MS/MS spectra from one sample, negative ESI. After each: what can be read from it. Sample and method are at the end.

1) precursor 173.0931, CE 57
DOMINANT, above 50% of base peak: 129.1033 [C6H13N2O- loss of CO2] 173.0931 [C7H13N2O3- (precursor)] | INTERMEDIATE, 15-50%: 74.0249 [C2H4NO2- loss of C5H9NO] | MINOR, below 15%: 58.0298 [C2H4NO-] 71.0417 99.9256
What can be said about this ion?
Ion C7H13N2O3-, likely [M-H]- of C7H14N2O3; structure open. Likely class: Carboxylic acids and derivatives. Estimated probability 1.00. RT = 7.9 min.
Possible structures for C7H14N2O3 [M-H]- (probability): val-gly, CC(C)C(N)C(=O)NCC(=O)O 46%; something else 54%

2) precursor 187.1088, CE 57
DOMINANT, above 50% of base peak: 187.1089 [C8H15N2O3- (precursor)] | INTERMEDIATE, 15-50%: 88.0404 [C3H6NO2- loss of C5H9NO] 143.1190 [C7H15N2O- loss of CO2] | MINOR, below 15%: 102.9789
Which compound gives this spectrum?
Ion C8H15N2O3-, likely [M-H]- of C8H16N2O3; structure open. Likely class: Carboxylic acids and derivatives. Estimated probability 0.95. RT = 7.8 min

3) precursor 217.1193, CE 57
DOMINANT, above 50% of base peak: 187.1086 [C8H15N2O3- loss of CH2O] 217.1190 [C9H17N2O4- (precursor)] | INTERMEDIATE, 15-50%: 155.1192 [C8H15N2O- loss of CH2O3] | MINOR, below 15%: 74.0248 [C2H4NO2-] 78.9588 143.1182 [C7H15N2O- loss of C2H2O3] 153.8566 211.0679
What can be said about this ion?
Ion C9H17N2O4-, likely [M-H]- of C9H18N2O4; structure open. Likely class: Carboxylic acids and derivatives. Estimated probability 0.95. RT = 8.0 min.
Possible structures for C9H18N2O4 [M-H]- (probability): Leu-Ser, CC(C)CC(N)C(=O)NC(CO)C(=O)O 16%; isoleucylserine, CCC(C)C(N)C(=O)NC(CO)C(=O)O 11%; something else 73%

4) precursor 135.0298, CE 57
DOMINANT, above 50% of base peak: 75.0087 [C2H3O3- loss of C2H4O2] | INTERMEDIATE, 15-50%: 135.0301 [C4H7O5- (precursor)] | MINOR, below 15%: 50.9727 59.0136 [C2H3O2- loss of C2H4O3] 61.0431 72.9931 [C2HO3- loss of C2H6O2] 131.8936
Identity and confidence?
Composition C4H7O5-; not identified further. Likely class: Organooxygen compounds. Estimated probability 0.99. RT = 8.0 min

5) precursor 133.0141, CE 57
DOMINANT, above 50% of base peak: 71.0137 [C3H3O2- loss of CH2O3] 115.0038 [C4H3O4- loss of H2O] | INTERMEDIATE, 15-50%: 63.0434 77.9044 133.0144 [C4H5O5- (precursor)]
Identity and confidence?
Composition C4H5O5-; not identified further. Estimated probability 1.00. RT = 8.0 min

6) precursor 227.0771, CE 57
DOMINANT, above 50% of base peak: 181.0719 [C6H13O6- loss of CH2O2] | INTERMEDIATE, 15-50%: 71.0139 [C3H3O2-] | MINOR, below 15%: 74.9263 83.0236 173.1993
Annotation?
Composition C7H15O8-; not identified further. Estimated probability 1.00. RT = 7.8 min

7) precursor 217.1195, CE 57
DOMINANT, above 50% of base peak: 187.1088 [C8H15N2O3- loss of CH2O] 217.1199 [C9H17N2O4- (precursor)] | INTERMEDIATE, 15-50%: 74.0246 [C2H4NO2-] 143.1187 [C7H15N2O- loss of C2H2O3] 155.1189 [C8H15N2O- loss of CH2O3] 173.0922 [C7H13N2O3- loss of C2H4O] | MINOR, below 15%: 54.9442 83.9970 [C2N2O2-•] 122.0832 126.0922 [C7H12NO- loss of C2H5NO3] 205.0345
Which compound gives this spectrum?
Ion C9H17N2O4-, likely [M-H]- of C9H18N2O4; structure open. Estimated probability 0.96. RT = 7.9 min.
Possible structures for C9H18N2O4 [M-H]- (probability): Leu-Ser, CC(C)CC(N)C(=O)NC(CO)C(=O)O 16%; isoleucylserine, CCC(C)C(N)C(=O)NC(CO)C(=O)O 11%; something else 73%

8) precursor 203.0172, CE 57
DOMINANT, above 50% of base peak: 135.0299 [C4H7O5- loss of CHNaO2] | INTERMEDIATE, 15-50%: 75.0088 [C2H3O3-] | MINOR, below 15%: 54.0235 59.0138 [C2H3O2-] 65.9173 72.9933 [C2HO3-] 117.0200 124.9302
Annotation?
Composition C5H8NaO7-; not identified further. Another ion of the same compound would help confirm this. Estimated probability 0.95. RT = 8.0 min

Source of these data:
Organism or sample type: Homo sapiens
MS platform: Thermo Q Exactive HF hybrid Orbitrap
Sample metadata: time: 4 days; treatment: mock infection (DMEM only); strain: A549; material: A549 cells; genotype: Human
Title: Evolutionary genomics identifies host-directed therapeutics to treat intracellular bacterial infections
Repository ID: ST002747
